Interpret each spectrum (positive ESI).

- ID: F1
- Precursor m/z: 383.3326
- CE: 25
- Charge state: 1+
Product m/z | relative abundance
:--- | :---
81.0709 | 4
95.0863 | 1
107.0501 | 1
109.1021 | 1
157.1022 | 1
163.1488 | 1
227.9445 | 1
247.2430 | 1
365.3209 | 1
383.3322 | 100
The ion is C27H43O+. It comes off at 1402 s.
Assigned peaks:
81.0709: C6H9+
95.0863: C7H11+
107.0501: C7H7O+
109.1021: C8H13+
157.1022: C12H13+
163.1488: C12H19+
383.3322: precursor

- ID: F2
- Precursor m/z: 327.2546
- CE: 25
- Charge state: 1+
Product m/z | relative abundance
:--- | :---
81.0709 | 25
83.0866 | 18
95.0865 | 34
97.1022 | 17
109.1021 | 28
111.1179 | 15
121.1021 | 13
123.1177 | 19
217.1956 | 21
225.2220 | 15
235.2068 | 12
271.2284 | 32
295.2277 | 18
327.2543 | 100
The ion is C19H35O4+. It comes off at 1406 s.
Assigned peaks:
81.0709: C6H9+
83.0866: C6H11+
95.0865: C7H11+
97.1022: C7H13+
109.1021: C8H13+
111.1179: C8H15+
121.1021: C9H13+
123.1177: C9H15+
235.2068: C16H27O+
271.2284: C16H31O3+
327.2543: precursor

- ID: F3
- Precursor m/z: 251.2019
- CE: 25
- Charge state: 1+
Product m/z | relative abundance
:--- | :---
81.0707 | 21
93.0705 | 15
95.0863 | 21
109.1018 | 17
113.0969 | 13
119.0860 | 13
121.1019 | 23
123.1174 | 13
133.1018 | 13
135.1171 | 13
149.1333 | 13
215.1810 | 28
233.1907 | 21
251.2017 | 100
The ion is C16H27O2+. It comes off at 1406 s.
Assigned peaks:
81.0707: C6H9+
93.0705: C7H9+
95.0863: C7H11+
109.1018: C8H13+
113.0969: C7H13O+
119.0860: C9H11+
121.1019: C9H13+
123.1174: C9H15+
133.1018: C10H13+
135.1171: C10H15+
149.1333: C11H17+
215.1810: C16H23+
251.2017: precursor

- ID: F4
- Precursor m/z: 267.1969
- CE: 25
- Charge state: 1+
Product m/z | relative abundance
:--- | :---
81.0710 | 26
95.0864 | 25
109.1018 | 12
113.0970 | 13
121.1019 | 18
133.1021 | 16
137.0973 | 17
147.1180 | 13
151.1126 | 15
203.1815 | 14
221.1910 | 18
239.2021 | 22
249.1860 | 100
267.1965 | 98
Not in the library, but it fragments like FA 18:2;O offset by -30.0470 = -C2H6. (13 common, 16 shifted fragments) Formula C16H26O3, [M+H]+. Treat the relationship as a lead only. It comes off at 1407 s.
Assigned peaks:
81.0710: C6H9+
95.0864: C7H11+
109.1018: C8H13+
121.1019: C9H13+
133.1021: C10H13+
137.0973: C9H13O+
147.1180: C11H15+
151.1126: C10H15O+
203.1815: C15H23+
221.1910: C15H25O+
249.1860: C16H25O2+
267.1965: precursor

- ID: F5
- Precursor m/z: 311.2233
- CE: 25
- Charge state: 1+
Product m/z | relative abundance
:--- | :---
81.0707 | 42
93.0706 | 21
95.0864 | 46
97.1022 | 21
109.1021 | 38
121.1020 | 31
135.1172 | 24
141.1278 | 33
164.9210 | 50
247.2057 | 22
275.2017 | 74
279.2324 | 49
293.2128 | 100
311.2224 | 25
The ion is C18H31O4+. It comes off at 1408 s.
Assigned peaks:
81.0707: C6H9+
93.0706: C7H9+
95.0864: C7H11+
97.1022: C7H13+
109.1021: C8H13+
121.1020: C9H13+
135.1172: C10H15+
141.1278: C9H17O+
275.2017: C18H27O2+
293.2128: C18H29O3+
311.2224: precursor

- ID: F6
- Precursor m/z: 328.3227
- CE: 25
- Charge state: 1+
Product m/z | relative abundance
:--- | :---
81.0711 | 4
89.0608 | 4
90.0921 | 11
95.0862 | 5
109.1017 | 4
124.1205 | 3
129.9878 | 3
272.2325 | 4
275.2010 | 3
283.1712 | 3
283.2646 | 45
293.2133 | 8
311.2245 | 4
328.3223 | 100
The ion is C20H42NO2+. It comes off at 1408 s.
Candidates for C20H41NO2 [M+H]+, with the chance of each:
2-(dimethylamino)ethyl hexadecanoate, CCCCCCCCCCCCCCCC(=O)OCCN(C)C, p=25%
1-(dimethylamino)ethyl hexadecanoate, CCCCCCCCCCCCCCCC(=O)OC(C)N(C)C, p=7%
N-ethyl-N-(2-hydroxyethyl)hexadecanamide, CCCCCCCCCCCCCCCC(=O)N(CC)CCO, p=6%
other, p=62%
Assigned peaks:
81.0711: C6H9+
90.0921: C4H12NO+
95.0862: C7H11+
109.1017: C8H13+
283.2646: C18H35O2+
328.3223: precursor

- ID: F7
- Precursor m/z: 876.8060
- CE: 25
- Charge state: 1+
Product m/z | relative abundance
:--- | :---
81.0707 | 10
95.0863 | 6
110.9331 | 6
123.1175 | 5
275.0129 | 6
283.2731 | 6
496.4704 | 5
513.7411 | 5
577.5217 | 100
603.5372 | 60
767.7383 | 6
[M+NH4]+ of TG 52:2, C55H102O6 (rule-based lipid annotation). It comes off at 1408 s.
Assigned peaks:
81.0707: C6H9+
95.0863: C7H11+
123.1175: C9H15+
577.5217: C37H69O4+
603.5372: C39H71O4+

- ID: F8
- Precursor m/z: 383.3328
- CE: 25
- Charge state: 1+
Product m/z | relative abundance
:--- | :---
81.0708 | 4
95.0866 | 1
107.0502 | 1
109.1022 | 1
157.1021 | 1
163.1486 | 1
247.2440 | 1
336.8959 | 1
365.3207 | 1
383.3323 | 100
The ion is C27H43O+. It comes off at 1409 s.
Assigned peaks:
81.0708: C6H9+
95.0866: C7H11+
107.0502: C7H7O+
109.1022: C8H13+
157.1021: C12H13+
163.1486: C12H19+
247.2440: C18H31+
383.3323: precursor

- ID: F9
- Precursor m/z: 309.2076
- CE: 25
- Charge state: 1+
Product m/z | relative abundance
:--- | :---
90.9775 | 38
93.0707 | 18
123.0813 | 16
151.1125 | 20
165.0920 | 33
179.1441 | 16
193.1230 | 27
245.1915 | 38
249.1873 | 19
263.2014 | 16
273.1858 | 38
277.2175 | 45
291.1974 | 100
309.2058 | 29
The ion is C18H29O4+. It comes off at 1409 s.
Assigned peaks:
93.0707: C7H9+
123.0813: C8H11O+
151.1125: C10H15O+
165.0920: C10H13O2+
179.1441: C12H19O+
193.1230: C12H17O2+
245.1915: C17H25O+
249.1873: C16H25O2+
291.1974: C18H27O3+
309.2058: precursor

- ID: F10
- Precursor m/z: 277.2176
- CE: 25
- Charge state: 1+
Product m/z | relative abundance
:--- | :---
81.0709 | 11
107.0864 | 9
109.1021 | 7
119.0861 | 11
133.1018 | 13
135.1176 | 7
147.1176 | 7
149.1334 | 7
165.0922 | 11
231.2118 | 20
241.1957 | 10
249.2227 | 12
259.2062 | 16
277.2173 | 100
The ion is C18H29O2+. It comes off at 1413 s.
Assigned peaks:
81.0709: C6H9+
107.0864: C8H11+
109.1021: C8H13+
119.0861: C9H11+
133.1018: C10H13+
135.1176: C10H15+
147.1176: C11H15+
149.1334: C11H17+
165.0922: C10H13O2+
231.2118: C17H27+
249.2227: C17H29O+
277.2173: precursor

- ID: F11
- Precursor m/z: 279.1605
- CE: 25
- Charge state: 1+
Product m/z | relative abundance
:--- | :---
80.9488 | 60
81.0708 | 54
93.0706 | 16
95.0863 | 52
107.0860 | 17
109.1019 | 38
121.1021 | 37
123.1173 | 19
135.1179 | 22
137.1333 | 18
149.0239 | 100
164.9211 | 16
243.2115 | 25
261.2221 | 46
Ion C16H23O4+, likely [M+H]+ of C16H22O4; structure open. It comes off at 1414 s.
Candidates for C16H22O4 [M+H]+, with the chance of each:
Dibutyl phthalate, CCCCOC(=O)c1ccccc1C(=O)OCCCC, p=20%
other, p=80%
Assigned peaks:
81.0708: C6H9+
93.0706: C7H9+
95.0863: C7H11+
107.0860: C8H11+
109.1019: C8H13+
121.1021: C9H13+
123.1173: C9H15+
135.1179: C10H15+
137.1333: C10H17+
149.0239: C8H5O3+

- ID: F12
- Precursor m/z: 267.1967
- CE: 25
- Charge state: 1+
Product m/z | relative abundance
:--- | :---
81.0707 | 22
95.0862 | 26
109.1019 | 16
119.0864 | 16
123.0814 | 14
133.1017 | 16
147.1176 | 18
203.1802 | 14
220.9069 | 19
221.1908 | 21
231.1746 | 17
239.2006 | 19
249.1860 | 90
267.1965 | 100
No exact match. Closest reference: FA 18:2;O ([M+H]+ 297.2424), shifted by -30.0470 (-C2H6). 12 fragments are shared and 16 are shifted. That gives C16H26O3 ([M+H]+). The formula is firmer than the structure. It comes off at 1415 s.
Assigned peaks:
81.0707: C6H9+
95.0862: C7H11+
109.1019: C8H13+
119.0864: C9H11+
123.0814: C8H11O+
133.1017: C10H13+
147.1176: C11H15+
203.1802: C15H23+
221.1908: C15H25O+
249.1860: C16H25O2+
267.1965: precursor

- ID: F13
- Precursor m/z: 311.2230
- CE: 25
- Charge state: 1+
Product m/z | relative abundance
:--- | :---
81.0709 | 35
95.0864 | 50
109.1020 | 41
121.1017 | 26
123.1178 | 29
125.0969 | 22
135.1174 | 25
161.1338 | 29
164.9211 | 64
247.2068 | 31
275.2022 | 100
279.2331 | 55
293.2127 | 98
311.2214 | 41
The ion is C18H31O4+. It comes off at 1415 s.
Assigned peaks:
81.0709: C6H9+
95.0864: C7H11+
109.1020: C8H13+
121.1017: C9H13+
123.1178: C9H15+
125.0969: C8H13O+
135.1174: C10H15+
161.1338: C12H17+
247.2068: C17H27O+
275.2022: C18H27O2+
293.2127: C18H29O3+
311.2214: precursor

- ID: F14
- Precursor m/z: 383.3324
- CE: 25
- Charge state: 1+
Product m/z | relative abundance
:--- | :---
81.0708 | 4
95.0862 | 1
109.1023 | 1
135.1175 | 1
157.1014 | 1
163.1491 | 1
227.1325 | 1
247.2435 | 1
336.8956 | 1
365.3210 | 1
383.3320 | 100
The ion is C27H43O+. It comes off at 1416 s.
Assigned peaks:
81.0708: C6H9+
95.0862: C7H11+
109.1023: C8H13+
135.1175: C10H15+
163.1491: C12H19+
247.2435: C18H31+
383.3320: precursor

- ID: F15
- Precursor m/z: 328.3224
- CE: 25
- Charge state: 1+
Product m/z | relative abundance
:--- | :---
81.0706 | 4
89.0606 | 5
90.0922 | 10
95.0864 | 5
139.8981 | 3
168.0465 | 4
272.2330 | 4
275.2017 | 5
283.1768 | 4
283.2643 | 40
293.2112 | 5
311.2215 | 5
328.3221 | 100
The ion is C20H42NO2+. It comes off at 1416 s.
Candidates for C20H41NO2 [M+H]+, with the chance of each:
2-(dimethylamino)ethyl hexadecanoate, CCCCCCCCCCCCCCCC(=O)OCCN(C)C, p=25%
1-(dimethylamino)ethyl hexadecanoate, CCCCCCCCCCCCCCCC(=O)OC(C)N(C)C, p=7%
N-ethyl-N-(2-hydroxyethyl)hexadecanamide, CCCCCCCCCCCCCCCC(=O)N(CC)CCO, p=6%
other, p=62%
Assigned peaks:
81.0706: C6H9+
90.0922: C4H12NO+
95.0864: C7H11+
283.2643: C18H35O2+
328.3221: precursor

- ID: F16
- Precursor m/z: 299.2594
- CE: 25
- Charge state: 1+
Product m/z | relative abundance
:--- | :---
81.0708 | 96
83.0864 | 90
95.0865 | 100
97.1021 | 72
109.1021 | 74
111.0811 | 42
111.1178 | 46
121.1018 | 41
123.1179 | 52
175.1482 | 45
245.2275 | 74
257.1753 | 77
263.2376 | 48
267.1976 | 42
The ion is C18H35O3+. It comes off at 1418 s.
Candidates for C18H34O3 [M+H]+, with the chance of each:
FA 18:1+1O, CCCCCCCCC1OC1CCCCCCCC(=O)O, p=6%
other, p=94%
Assigned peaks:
81.0708: C6H9+
83.0864: C6H11+
95.0865: C7H11+
97.1021: C7H13+
109.1021: C8H13+
111.0811: C7H11O+
111.1178: C8H15+
121.1018: C9H13+
123.1179: C9H15+
245.2275: C18H29+

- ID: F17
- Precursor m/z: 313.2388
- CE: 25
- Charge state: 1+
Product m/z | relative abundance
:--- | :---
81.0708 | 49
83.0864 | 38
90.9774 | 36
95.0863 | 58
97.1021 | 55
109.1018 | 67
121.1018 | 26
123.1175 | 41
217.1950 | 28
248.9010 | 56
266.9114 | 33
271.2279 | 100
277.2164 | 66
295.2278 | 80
The ion is C18H33O4+. It comes off at 1419 s.
Assigned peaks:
81.0708: C6H9+
83.0864: C6H11+
95.0863: C7H11+
97.1021: C7H13+
109.1018: C8H13+
121.1018: C9H13+
123.1175: C9H15+
271.2279: C16H31O3+

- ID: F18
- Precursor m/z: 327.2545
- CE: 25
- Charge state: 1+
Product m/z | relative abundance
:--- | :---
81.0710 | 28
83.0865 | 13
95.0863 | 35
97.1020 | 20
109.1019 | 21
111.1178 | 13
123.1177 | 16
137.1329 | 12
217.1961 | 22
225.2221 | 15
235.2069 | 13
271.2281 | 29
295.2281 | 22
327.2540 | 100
The ion is C19H35O4+. It comes off at 1420 s.
Assigned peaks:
81.0710: C6H9+
83.0865: C6H11+
95.0863: C7H11+
97.1020: C7H13+
109.1019: C8H13+
111.1178: C8H15+
123.1177: C9H15+
137.1329: C10H17+
217.1961: C16H25+
235.2069: C16H27O+
271.2281: C16H31O3+
295.2281: C18H31O3+
327.2540: precursor

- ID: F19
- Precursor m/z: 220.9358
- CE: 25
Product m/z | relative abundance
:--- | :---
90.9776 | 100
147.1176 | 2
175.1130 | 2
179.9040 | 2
Unassigned. It comes off at 1420 s.

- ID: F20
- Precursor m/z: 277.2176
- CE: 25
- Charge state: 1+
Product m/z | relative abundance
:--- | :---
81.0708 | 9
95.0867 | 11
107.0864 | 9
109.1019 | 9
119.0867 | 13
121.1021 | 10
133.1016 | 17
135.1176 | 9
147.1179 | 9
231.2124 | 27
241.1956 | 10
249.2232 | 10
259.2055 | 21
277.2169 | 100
The ion is C18H29O2+. May be an in-source fragment of F17. It comes off at 1420 s.
Assigned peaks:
81.0708: C6H9+
95.0867: C7H11+
107.0864: C8H11+
109.1019: C8H13+
119.0867: C9H11+
121.1021: C9H13+
133.1016: C10H13+
135.1176: C10H15+
147.1179: C11H15+
231.2124: C17H27+
249.2232: C17H29O+
277.2169: precursor

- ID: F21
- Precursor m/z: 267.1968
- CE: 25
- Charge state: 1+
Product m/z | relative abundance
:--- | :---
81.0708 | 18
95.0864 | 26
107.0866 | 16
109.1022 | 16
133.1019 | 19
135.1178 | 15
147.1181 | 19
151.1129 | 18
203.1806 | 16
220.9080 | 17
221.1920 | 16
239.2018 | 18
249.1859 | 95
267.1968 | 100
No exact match. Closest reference: FA 18:2;O ([M+H]+ 297.2424), shifted by -30.0470 (-C2H6). 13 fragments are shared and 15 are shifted. Ion C16H27O3+, neutral C16H26O3. The formula is firmer than the structure. May be an in-source fragment of F16. It comes off at 1421 s.
Assigned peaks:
81.0708: C6H9+
95.0864: C7H11+
107.0866: C8H11+
109.1022: C8H13+
133.1019: C10H13+
135.1178: C10H15+
147.1181: C11H15+
151.1129: C10H15O+
203.1806: C15H23+
221.1920: C15H25O+
249.1859: C16H25O2+
267.1968: precursor

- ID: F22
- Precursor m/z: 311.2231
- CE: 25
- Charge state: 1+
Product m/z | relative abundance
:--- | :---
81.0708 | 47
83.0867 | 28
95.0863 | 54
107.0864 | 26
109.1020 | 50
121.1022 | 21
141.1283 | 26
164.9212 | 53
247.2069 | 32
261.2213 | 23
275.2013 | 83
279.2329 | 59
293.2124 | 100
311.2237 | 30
The ion is C18H31O4+. It comes off at 1422 s.
Assigned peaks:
81.0708: C6H9+
83.0867: C6H11+
95.0863: C7H11+
107.0864: C8H11+
109.1020: C8H13+
121.1022: C9H13+
141.1283: C9H17O+
247.2069: C17H27O+
293.2124: C18H29O3+
311.2237: precursor

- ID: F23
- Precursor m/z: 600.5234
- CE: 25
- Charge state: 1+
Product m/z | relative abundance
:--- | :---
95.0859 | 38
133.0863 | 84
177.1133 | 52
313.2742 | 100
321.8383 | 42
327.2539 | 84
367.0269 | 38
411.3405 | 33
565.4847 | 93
Unassigned. It comes off at 1422 s.

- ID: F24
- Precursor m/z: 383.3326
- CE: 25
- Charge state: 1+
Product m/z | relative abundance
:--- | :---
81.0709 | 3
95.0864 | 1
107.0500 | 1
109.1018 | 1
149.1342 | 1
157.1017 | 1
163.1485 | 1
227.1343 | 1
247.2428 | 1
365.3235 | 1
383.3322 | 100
The ion is C27H43O+. Class: Steroids and steroid derivatives. It comes off at 1423 s.
Assigned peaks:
81.0709: C6H9+
95.0864: C7H11+
107.0500: C7H7O+
109.1018: C8H13+
149.1342: C11H17+
157.1017: C12H13+
163.1485: C12H19+
365.3235: C27H41+
383.3322: precursor

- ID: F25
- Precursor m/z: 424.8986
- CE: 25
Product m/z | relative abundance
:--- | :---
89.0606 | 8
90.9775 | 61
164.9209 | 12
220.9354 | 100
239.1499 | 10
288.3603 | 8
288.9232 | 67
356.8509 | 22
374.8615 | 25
Not annotated. It comes off at 1424 s.

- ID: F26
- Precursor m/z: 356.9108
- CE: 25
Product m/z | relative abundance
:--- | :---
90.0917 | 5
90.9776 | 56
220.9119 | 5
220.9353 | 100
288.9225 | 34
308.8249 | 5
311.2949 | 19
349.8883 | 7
Unassigned. It comes off at 1425 s.

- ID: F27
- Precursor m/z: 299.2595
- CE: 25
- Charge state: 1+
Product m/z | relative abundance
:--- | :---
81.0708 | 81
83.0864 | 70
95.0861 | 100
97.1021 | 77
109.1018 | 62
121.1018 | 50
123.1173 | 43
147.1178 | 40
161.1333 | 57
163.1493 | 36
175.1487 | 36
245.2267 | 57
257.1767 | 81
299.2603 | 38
The ion is C18H35O3+. It comes off at 1426 s.
Candidates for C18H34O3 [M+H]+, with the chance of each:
FA 18:1+1O, CCCCCCCCC1OC1CCCCCCCC(=O)O, p=10%
other, p=90%
Assigned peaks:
81.0708: C6H9+
83.0864: C6H11+
95.0861: C7H11+
97.1021: C7H13+
109.1018: C8H13+
121.1018: C9H13+
123.1173: C9H15+
147.1178: C11H15+
161.1333: C12H17+
163.1493: C12H19+
299.2603: precursor

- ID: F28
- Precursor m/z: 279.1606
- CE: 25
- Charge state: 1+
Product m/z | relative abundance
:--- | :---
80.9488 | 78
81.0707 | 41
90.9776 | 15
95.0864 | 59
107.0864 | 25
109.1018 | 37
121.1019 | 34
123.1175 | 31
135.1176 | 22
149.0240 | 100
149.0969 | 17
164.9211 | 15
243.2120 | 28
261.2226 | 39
The ion is C16H23O4+. It comes off at 1426 s.
Assigned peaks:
81.0707: C6H9+
95.0864: C7H11+
107.0864: C8H11+
109.1018: C8H13+
121.1019: C9H13+
123.1175: C9H15+
135.1176: C10H15+
149.0240: C8H5O3+
149.0969: C10H13O+

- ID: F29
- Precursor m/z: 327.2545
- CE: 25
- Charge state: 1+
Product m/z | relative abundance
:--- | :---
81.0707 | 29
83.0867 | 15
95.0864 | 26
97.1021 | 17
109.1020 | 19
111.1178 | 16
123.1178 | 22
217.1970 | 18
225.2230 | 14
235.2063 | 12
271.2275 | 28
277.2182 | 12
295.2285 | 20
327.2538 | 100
The ion is C19H35O4+. It comes off at 1427 s.
Assigned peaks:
81.0707: C6H9+
83.0867: C6H11+
95.0864: C7H11+
97.1021: C7H13+
109.1020: C8H13+
111.1178: C8H15+
123.1178: C9H15+
217.1970: C16H25+
225.2230: C15H29O+
277.2182: C18H29O2+
295.2285: C18H31O3+
327.2538: precursor

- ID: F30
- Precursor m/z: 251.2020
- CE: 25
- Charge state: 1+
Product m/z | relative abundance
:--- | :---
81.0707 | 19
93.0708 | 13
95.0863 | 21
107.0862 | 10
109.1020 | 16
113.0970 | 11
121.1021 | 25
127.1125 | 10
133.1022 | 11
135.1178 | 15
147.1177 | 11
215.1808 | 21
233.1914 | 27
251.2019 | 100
The ion is C16H27O2+. It comes off at 1427 s.
Assigned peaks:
81.0707: C6H9+
93.0708: C7H9+
95.0863: C7H11+
107.0862: C8H11+
109.1020: C8H13+
113.0970: C7H13O+
121.1021: C9H13+
127.1125: C8H15O+
133.1022: C10H13+
135.1178: C10H15+
147.1177: C11H15+
215.1808: C16H23+
233.1914: C16H25O+
251.2019: precursor

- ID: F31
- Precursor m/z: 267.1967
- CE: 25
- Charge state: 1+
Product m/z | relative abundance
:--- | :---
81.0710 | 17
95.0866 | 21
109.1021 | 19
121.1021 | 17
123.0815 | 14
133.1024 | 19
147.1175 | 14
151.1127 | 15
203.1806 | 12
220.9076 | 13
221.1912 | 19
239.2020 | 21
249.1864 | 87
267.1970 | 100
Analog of FA 18:2;O; mass difference -30.0470, -C2H6. (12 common, 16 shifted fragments) Formula C16H26O3, [M+H]+. The link is tentative. It comes off at 1428 s.
Assigned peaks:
81.0710: C6H9+
95.0866: C7H11+
109.1021: C8H13+
121.1021: C9H13+
123.0815: C8H11O+
133.1024: C10H13+
147.1175: C11H15+
151.1127: C10H15O+
203.1806: C15H23+
221.1912: C15H25O+
249.1864: C16H25O2+
267.1970: precursor

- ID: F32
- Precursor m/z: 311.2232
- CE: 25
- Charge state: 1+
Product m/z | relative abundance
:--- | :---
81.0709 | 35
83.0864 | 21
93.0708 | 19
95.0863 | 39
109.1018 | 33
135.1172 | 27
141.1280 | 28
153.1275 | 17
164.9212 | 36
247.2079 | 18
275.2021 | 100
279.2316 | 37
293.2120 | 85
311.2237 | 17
The ion is C18H31O4+. It comes off at 1430 s.
Assigned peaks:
81.0709: C6H9+
83.0864: C6H11+
93.0708: C7H9+
95.0863: C7H11+
109.1018: C8H13+
135.1172: C10H15+
141.1280: C9H17O+
247.2079: C17H27O+
275.2021: C18H27O2+
311.2237: precursor

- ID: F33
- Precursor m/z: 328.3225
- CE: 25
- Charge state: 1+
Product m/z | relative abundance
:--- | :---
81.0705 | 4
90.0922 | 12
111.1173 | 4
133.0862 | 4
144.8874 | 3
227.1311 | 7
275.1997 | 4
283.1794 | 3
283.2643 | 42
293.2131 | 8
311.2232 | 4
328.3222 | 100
The ion is C20H42NO2+. It comes off at 1430 s.
Candidates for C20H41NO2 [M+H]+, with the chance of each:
2-(dimethylamino)ethyl hexadecanoate, CCCCCCCCCCCCCCCC(=O)OCCN(C)C, p=25%
1-(dimethylamino)ethyl hexadecanoate, CCCCCCCCCCCCCCCC(=O)OC(C)N(C)C, p=7%
N-ethyl-N-(2-hydroxyethyl)hexadecanamide, CCCCCCCCCCCCCCCC(=O)N(CC)CCO, p=6%
other, p=62%
Assigned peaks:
81.0705: C6H9+
90.0922: C4H12NO+
111.1173: C8H15+
283.2643: C18H35O2+
328.3222: precursor

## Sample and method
Species: Mus musculus
Instrument: Thermo Q Exactive Plus Orbitrap
Sample: time: 16 weeks; genotype: wild type; material: liver; treatment: high-fat diet; method: positive mode, reversed phase C18; chromatography: Reversed phase; ACQUITY UPLC CSH C18 (100 x 2.1mm,1.7um)
Study: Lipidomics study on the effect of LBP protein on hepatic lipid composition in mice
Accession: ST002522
